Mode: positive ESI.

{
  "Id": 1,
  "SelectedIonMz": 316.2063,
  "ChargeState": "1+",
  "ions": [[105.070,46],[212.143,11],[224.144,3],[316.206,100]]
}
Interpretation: Ion formula C23H26N+; adduct and structure open. Confidence 1.00. Observed at 4.9 min.
Assigned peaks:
  105.070 C8H9+
  212.143 C15H18N+
  224.144 C16H18N+ (C7H8 lost)
  316.206 C23H26N+ (precursor)

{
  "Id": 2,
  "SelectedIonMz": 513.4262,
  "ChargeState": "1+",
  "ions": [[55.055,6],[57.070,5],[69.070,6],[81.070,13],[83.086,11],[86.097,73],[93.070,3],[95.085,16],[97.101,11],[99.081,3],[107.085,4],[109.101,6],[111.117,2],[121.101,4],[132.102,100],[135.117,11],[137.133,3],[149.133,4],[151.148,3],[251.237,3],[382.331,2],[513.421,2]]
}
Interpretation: Ion formula C29H57N2O5+; adduct and structure open. Confidence 0.94. Observed at 5.0 min.
Assigned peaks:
  55.055 C4H7+
  57.070 C4H9+
  69.070 C5H9+
  81.070 C6H9+
  83.086 C6H11+
  86.097 C5H12N+
  95.085 C7H11+
  97.101 C7H13+
  109.101 C8H13+
  132.102 C6H14NO2+
  135.117 C10H15+
  149.133 C11H17+
  513.421 C29H57N2O5+ (precursor)

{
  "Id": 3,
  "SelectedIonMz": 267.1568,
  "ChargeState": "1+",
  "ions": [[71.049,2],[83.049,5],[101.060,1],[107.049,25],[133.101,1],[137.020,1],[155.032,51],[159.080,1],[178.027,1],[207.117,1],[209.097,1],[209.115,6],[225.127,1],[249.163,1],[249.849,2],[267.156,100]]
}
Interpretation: Ion C13H24NaO4+, likely [M+Na]+ of C13H24O4; structure open. Confidence 0.94. Observed at 5.3 min.
Assigned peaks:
  71.049 C4H7O+
  83.049 C5H7O+
  107.049 C7H7O+
  155.032 C5H8NaO4+
  209.115 C10H18NaO3+ (C3H6O lost)
  267.156 C13H24NaO4+ (precursor)

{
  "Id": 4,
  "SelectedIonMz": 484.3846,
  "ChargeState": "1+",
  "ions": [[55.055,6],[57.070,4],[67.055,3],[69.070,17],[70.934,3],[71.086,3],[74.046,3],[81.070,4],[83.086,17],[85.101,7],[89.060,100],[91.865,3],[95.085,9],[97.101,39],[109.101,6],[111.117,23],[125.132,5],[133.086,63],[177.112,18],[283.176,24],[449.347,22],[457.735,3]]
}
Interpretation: Ion C24H54NO8+, likely [M+NH4]+ of C24H50O8; structure open. Confidence 0.98. Observed at 5.4 min.
Assigned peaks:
  55.055 C4H7+
  57.070 C4H9+
  69.070 C5H9+
  81.070 C6H9+
  83.086 C6H11+
  85.101 C6H13+
  89.060 C4H9O2+
  95.085 C7H11+
  97.101 C7H13+
  109.101 C8H13+
  111.117 C8H15+
  125.132 C9H17+
  133.086 C6H13O3+
  177.112 C8H17O4+
  283.176 C12H27O7+
  449.347 C24H49O7+ (H2O + NH3 lost)
Candidates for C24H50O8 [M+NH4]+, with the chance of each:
  CCCCCCCCCCC(O)COCCOCCOCCOCCOCCOCCO, p=0.48
  OCCCCCCCCCCCCOCCOCCOCCOCCOCCOCCO, p=0.04
  none of these, p=0.48

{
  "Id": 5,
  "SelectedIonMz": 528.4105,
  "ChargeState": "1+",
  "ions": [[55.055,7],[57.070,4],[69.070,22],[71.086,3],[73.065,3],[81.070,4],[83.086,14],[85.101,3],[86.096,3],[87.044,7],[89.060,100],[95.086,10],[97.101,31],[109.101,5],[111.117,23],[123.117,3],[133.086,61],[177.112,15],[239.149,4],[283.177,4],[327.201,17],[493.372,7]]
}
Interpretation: Ion C26H58NO9+, likely [M+NH4]+ of C26H54O9; structure open. Confidence 0.96. Observed at 5.4 min.
Assigned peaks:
  55.055 C4H7+
  69.070 C5H9+
  81.070 C6H9+
  83.086 C6H11+
  87.044 C4H7O2+
  89.060 C4H9O2+
  95.086 C7H11+
  97.101 C7H13+
  109.101 C8H13+
  111.117 C8H15+
  133.086 C6H13O3+
  177.112 C8H17O4+
  327.201 C14H31O8+
  493.372 C26H53O8+ (H2O + NH3 lost)
Candidates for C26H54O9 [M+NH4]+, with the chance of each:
  CCCCCCCCCCC(O)COCCOCCOCCOCCOCCOCCOCCO, p=0.15
  OCCCCCCCCCCCCOCCOCCOCCOCCOCCOCCOCCO (in silico), p=0.05
  CCCCCCCCCCCC(O)OCCOCCOCCOCCOCCOCCOCCO (in silico), p=0.03
  none of these, p=0.77

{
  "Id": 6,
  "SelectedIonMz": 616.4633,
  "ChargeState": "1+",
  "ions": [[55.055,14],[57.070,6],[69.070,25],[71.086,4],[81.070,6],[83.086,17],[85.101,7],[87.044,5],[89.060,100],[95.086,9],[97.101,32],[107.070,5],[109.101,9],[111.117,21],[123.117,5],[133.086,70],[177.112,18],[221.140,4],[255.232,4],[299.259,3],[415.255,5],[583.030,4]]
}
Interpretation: Ion C30H66NO11+, likely [M+NH4]+ of C30H62O11; structure open. Confidence 0.93. Observed at 5.4 min.
Assigned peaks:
  55.055 C4H7+
  57.070 C4H9+
  69.070 C5H9+
  71.086 C5H11+
  81.070 C6H9+
  83.086 C6H11+
  85.101 C6H13+
  87.044 C4H7O2+
  89.060 C4H9O2+
  95.086 C7H11+
  97.101 C7H13+
  107.070 C4H11O3+
  109.101 C8H13+
  111.117 C8H15+
  123.117 C9H15+
  133.086 C6H13O3+
  177.112 C8H17O4+
  415.255 C18H39O10+
Candidates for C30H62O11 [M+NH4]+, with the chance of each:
  CCCCCCCCCCC(O)COCCOCCOCCOCCOCCOCCOCCOCCOCCO, p=0.09
  CCCCCCCCOCC(C)OCC(C)OCCOCCOCCOCCOCCOCCOCCOCCO (in silico), p=0.09
  none of these, p=0.82

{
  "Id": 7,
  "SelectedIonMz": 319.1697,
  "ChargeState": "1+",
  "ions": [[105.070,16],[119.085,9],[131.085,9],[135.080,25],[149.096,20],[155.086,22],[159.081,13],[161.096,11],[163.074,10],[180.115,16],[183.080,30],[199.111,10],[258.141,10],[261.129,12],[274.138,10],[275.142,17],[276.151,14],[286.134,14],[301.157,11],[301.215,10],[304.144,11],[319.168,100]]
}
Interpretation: Best ion formula, uncertain: C22H23O2+. Confidence 0.70. Observed at 5.5 min.
Assigned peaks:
  105.070 C8H9+
  119.085 C9H11+
  131.085 C10H11+
  135.080 C9H11O+
  149.096 C10H13O+
  155.086 C12H11+
  159.081 C11H11O+
  161.096 C11H13O+
  180.115 C11H16O2+•
  183.080 C13H11O+
  199.111 C14H15O+
  258.141 C20H18+•
  275.142 C20H19O+ (C2H4O lost)
  276.151 C20H20O+•
  286.134 C21H18O+•
  319.168 C22H23O2+ (precursor)

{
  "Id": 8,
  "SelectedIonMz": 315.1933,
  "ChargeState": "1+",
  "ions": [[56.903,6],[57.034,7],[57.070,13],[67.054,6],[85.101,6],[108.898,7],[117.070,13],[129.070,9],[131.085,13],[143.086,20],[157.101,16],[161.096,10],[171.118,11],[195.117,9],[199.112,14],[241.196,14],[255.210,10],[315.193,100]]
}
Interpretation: Ion formula C18H28NaO3+; adduct and structure open. Another ion of the same compound would help confirm this. Confidence 0.98. Observed at 6.3 min.
Assigned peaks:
  57.034 C3H5O+
  57.070 C4H9+
  67.054 C5H7+
  85.101 C6H13+
  117.070 C9H9+
  129.070 C10H9+
  131.085 C10H11+
  143.086 C11H11+
  157.101 C12H13+
  161.096 C11H13O+
  171.118 C13H15+
  195.117 C15H15+
  241.196 C18H25+ (H3NaO3 lost)
  315.193 C18H28NaO3+ (precursor)

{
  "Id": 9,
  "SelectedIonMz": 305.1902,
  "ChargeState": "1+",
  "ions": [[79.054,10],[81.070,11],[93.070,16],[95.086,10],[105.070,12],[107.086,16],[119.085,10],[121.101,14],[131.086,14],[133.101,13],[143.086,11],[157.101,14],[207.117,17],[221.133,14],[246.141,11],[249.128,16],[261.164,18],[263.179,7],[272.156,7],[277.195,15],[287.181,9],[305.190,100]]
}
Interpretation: Best ion formula, uncertain: C22H25O+. Confidence 0.58. Observed at 6.6 min.
Assigned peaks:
  79.054 C6H7+
  81.070 C6H9+
  93.070 C7H9+
  95.086 C7H11+
  105.070 C8H9+
  107.086 C8H11+
  119.085 C9H11+
  121.101 C9H13+
  131.086 C10H11+
  133.101 C10H13+
  143.086 C11H11+
  157.101 C12H13+
  207.117 C16H15+ (C6H10O lost)
  221.133 C17H17+ (C5H8O lost)
  246.141 C19H18+•
  249.128 C18H17O+ (C4H8 lost)
  261.164 C20H21+ (C2H4O lost)
  263.179 C20H23+ (C2H2O lost)
  272.156 C21H20+•
  277.195 C21H25+ (CO lost)
  305.190 C22H25O+ (precursor)

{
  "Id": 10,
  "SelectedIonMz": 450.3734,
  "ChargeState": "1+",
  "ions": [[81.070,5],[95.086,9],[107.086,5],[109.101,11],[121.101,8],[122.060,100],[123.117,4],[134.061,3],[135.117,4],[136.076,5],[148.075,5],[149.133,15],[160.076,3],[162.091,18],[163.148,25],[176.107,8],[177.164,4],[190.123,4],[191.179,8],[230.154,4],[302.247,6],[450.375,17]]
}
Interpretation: Best ion formula, uncertain: C31H48NO+. Another ion of the same compound would help confirm this. Confidence 0.66. Observed at 6.7 min.
Assigned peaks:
  81.070 C6H9+
  95.086 C7H11+
  107.086 C8H11+
  109.101 C8H13+
  121.101 C9H13+
  122.060 C7H8NO+
  123.117 C9H15+
  136.076 C8H10NO+
  148.075 C9H10NO+
  149.133 C11H17+
  162.091 C10H12NO+
  163.148 C12H19+
  176.107 C11H14NO+
  177.164 C13H21+
  191.179 C14H23+
  230.154 C15H20NO+
  302.247 C20H32NO+
  450.375 C31H48NO+ (precursor)

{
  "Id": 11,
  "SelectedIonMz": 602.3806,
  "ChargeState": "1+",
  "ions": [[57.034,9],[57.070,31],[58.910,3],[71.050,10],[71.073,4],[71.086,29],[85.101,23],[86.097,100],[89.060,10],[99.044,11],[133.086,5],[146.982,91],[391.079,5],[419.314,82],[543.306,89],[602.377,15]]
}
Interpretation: Lipid PC 21:0 (C29H58NO8P, [M+Na]+); chains and positions are not fixed. Confidence 0.94. Observed at 6.9 min.
Assigned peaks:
  57.034 C3H5O+
  57.070 C4H9+
  71.050 C4H7O+
  71.086 C5H11+
  85.101 C6H13+
  86.097 C5H12N+
  99.044 C5H7O2+
  146.982 C2H5NaO4P+
  419.314 C24H44NaO4+
  543.306 C26H49NaO8P+ (C3H9N lost)
  602.377 C29H58NNaO8P+ (precursor)

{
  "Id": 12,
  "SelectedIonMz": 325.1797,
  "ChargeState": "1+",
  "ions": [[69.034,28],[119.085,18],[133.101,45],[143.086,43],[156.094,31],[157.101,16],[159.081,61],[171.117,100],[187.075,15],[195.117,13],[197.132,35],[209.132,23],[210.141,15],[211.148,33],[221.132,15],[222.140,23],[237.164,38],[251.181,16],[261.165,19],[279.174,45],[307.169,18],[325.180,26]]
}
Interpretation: Ion formula C21H25O3+; adduct and structure open. Confidence 0.99. Observed at 6.9 min.
Assigned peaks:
  69.034 C4H5O+
  119.085 C9H11+
  133.101 C10H13+
  143.086 C11H11+
  156.094 C12H12+•
  157.101 C12H13+
  159.081 C11H11O+
  171.117 C13H15+
  187.075 C12H11O2+
  195.117 C15H15+
  197.132 C15H17+
  209.132 C16H17+
  210.141 C16H18+•
  211.148 C16H19+
  221.132 C17H17+
  222.140 C17H18+•
  237.164 C18H21+ (C3H4O3 lost)
  261.165 C20H21+ (CH2O2 + H2O lost)
  279.174 C20H23O+ (CH2O2 lost)
  307.169 C21H23O2+ (H2O lost)
  325.180 C21H25O3+ (precursor)

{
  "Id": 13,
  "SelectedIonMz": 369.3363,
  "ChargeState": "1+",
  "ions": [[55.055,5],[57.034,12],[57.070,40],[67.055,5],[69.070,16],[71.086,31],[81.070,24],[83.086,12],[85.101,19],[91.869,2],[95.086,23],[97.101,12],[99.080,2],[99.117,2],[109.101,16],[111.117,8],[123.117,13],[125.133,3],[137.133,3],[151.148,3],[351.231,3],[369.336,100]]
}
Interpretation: Ion formula C23H45O3+; adduct and structure open. Confidence 1.00. Observed at 7.0 min.
Assigned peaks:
  55.055 C4H7+
  57.034 C3H5O+
  57.070 C4H9+
  67.055 C5H7+
  69.070 C5H9+
  71.086 C5H11+
  81.070 C6H9+
  83.086 C6H11+
  85.101 C6H13+
  95.086 C7H11+
  97.101 C7H13+
  99.080 C6H11O+
  109.101 C8H13+
  111.117 C8H15+
  123.117 C9H15+
  125.133 C9H17+
  137.133 C10H17+
  151.148 C11H19+
  369.336 C23H45O3+ (precursor)

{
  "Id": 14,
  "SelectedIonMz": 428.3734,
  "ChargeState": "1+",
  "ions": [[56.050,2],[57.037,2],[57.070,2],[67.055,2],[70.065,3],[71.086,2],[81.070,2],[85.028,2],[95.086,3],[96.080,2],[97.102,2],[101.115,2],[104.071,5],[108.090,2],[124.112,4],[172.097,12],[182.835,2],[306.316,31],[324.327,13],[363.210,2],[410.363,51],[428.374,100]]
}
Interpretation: Ion formula C25H50NO4+; adduct and structure open. Confidence 0.96. Observed at 7.3 min.
Assigned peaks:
  56.050 C3H6N+
  57.070 C4H9+
  70.065 C4H8N+
  85.028 C4H5O2+
  95.086 C7H11+
  96.080 C6H10N+
  104.071 C4H10NO2+
  124.112 C8H14N+
  172.097 C8H14NO3+
  306.316 C21H40N+
  324.327 C21H42NO+
  410.363 C25H48NO3+ (H2O lost)
  428.374 C25H50NO4+ (precursor)

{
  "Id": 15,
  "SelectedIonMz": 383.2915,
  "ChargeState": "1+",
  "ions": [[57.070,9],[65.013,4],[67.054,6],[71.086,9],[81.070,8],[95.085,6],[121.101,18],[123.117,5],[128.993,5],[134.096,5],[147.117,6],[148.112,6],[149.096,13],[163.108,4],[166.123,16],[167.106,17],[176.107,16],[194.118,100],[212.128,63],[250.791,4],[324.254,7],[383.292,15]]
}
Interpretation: Ion C21H39N2O4+, likely [M+NH4]+ of C21H35NO4; structure open. Confidence 0.97. Observed at 7.5 min.
Assigned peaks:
  57.070 C4H9+
  67.054 C5H7+
  71.086 C5H11+
  81.070 C6H9+
  95.085 C7H11+
  121.101 C9H13+
  123.117 C9H15+
  128.993 C3HN2O4+
  134.096 C9H12N+
  147.117 C11H15+
  148.112 C10H14N+
  149.096 C10H13O+
  163.108 C6H15N2O3+
  166.123 C10H16NO+
  167.106 C10H15O2+
  176.107 C11H14NO+
  194.118 C11H16NO2+
  212.128 C11H18NO3+
  324.254 C19H34NO3+ (C2H5NO lost)
  383.292 C21H39N2O4+ (precursor)

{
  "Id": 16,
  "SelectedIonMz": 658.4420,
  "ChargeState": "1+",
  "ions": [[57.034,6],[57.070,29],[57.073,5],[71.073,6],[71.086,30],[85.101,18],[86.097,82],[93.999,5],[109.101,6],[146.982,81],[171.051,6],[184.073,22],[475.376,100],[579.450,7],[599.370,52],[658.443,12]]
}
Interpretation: Ion C33H66NNaO8P+, likely [M+Na]+ of C33H66NO8P; structure open. Confidence 0.95. Observed at 7.7 min.
Assigned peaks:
  57.034 C3H5O+
  57.070 C4H9+
  71.086 C5H11+
  85.101 C6H13+
  86.097 C5H12N+
  109.101 C8H13+
  146.982 C2H5NaO4P+
  475.376 C28H52NaO4+
  599.370 C30H57NaO8P+ (C3H9N lost)
  658.443 C33H66NNaO8P+ (precursor)

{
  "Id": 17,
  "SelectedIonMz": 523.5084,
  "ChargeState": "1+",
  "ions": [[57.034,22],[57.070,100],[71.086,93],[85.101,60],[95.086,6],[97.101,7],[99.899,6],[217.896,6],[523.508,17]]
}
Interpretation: Best ion formula, uncertain: C34H67O3+. Confidence 0.62. Observed at 7.7 min.
Assigned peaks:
  57.034 C3H5O+
  57.070 C4H9+
  71.086 C5H11+
  85.101 C6H13+
  95.086 C7H11+
  97.101 C7H13+
  523.508 C34H67O3+ (precursor)

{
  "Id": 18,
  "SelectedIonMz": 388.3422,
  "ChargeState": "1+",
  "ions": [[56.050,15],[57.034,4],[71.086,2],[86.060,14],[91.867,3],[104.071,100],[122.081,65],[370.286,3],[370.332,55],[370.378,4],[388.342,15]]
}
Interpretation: Ion C22H46NO4+, likely [M+H]+ of C22H45NO4; structure open. Likely class: Fatty Acyls. Confidence 0.98. Observed at 7.9 min.
Assigned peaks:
  56.050 C3H6N+
  57.034 C3H5O+
  86.060 C4H8NO+
  104.071 C4H10NO2+
  122.081 C4H12NO3+
  370.332 C22H44NO3+ (H2O lost)
  388.342 C22H46NO4+ (precursor)
Candidates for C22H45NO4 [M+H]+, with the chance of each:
  [bis(2-hydroxyethyl)amino] octadecanoate, CCCCCCCCCCCCCCCCCC(=O)ON(CCO)CCO, p=0.17
  [2-amino-3-hydroxy-2-(hydroxymethyl)propyl] octadecanoate, CCCCCCCCCCCCCCCCCC(=O)OCC(N)(CO)CO, p=0.15
  none of these, p=0.68

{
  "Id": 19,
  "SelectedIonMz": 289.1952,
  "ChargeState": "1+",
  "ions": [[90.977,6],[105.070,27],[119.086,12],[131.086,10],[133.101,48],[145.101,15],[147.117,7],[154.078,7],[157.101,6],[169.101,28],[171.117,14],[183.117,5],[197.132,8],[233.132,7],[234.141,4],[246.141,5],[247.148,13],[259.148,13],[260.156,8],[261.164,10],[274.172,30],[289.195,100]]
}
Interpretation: Best ion formula, uncertain: C22H25+. Confidence 0.69. Observed at 7.9 min.
Assigned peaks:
  105.070 C8H9+
  119.086 C9H11+
  131.086 C10H11+
  133.101 C10H13+
  145.101 C11H13+
  147.117 C11H15+
  154.078 C12H10+•
  157.101 C12H13+
  169.101 C13H13+
  171.117 C13H15+
  183.117 C14H15+
  197.132 C15H17+ (C7H8 lost)
  233.132 C18H17+ (C4H8 lost)
  247.148 C19H19+ (C3H6 lost)
  259.148 C20H19+ (C2H6 lost)
  260.156 C20H20+•
  261.164 C20H21+ (C2H4 lost)
  274.172 C21H22+•
  289.195 C22H25+ (precursor)

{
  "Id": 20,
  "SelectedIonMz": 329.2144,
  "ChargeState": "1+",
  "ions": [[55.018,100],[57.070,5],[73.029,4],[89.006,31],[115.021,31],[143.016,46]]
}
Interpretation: Level 4: C18H33O3S+. Observed at 8.5 min.
Assigned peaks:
  55.018 C3H3O+
  57.070 C4H9+
  73.029 C3H5O2+
  89.006 C3H5OS+
  115.021 C5H7OS+
  143.016 C6H7O2S+

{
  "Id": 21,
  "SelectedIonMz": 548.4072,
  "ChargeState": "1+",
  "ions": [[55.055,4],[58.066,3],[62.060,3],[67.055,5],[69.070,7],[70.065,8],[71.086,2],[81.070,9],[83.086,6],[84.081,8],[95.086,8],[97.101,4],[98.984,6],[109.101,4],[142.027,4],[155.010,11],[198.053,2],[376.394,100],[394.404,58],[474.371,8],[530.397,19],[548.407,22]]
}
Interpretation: Lipid LPE O-24:2 (C29H58NO6P, [M+H]+); chains and positions are not fixed. Confidence 0.92. Observed at 8.6 min.
Assigned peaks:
  67.055 C5H7+
  69.070 C5H9+
  70.065 C4H8N+
  81.070 C6H9+
  83.086 C6H11+
  84.081 C5H10N+
  95.086 C7H11+
  97.101 C7H13+
  98.984 H4O4P+
  109.101 C8H13+
  155.010 C3H8O5P+
  376.394 C26H50N+
  394.404 C26H52NO+
  474.371 C26H53NO4P+ (C3H6O2 lost)
  530.397 C29H57NO5P+ (H2O lost)
  548.407 C29H59NO6P+ (precursor)

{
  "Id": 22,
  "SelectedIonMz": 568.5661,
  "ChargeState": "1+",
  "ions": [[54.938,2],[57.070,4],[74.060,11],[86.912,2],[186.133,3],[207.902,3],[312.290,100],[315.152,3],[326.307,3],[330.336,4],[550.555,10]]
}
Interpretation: Ion C36H74NO3+, likely [M+H]+ of C36H73NO3; structure open. Confidence 0.99. Observed at 10.2 min.
Assigned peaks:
  74.060 C3H8NO+
  312.290 C19H38NO2+
  550.555 C36H72NO2+ (H2O lost)

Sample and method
Source given for the study: environmental samples
Mass spectrometer: Q Exactive
Preparation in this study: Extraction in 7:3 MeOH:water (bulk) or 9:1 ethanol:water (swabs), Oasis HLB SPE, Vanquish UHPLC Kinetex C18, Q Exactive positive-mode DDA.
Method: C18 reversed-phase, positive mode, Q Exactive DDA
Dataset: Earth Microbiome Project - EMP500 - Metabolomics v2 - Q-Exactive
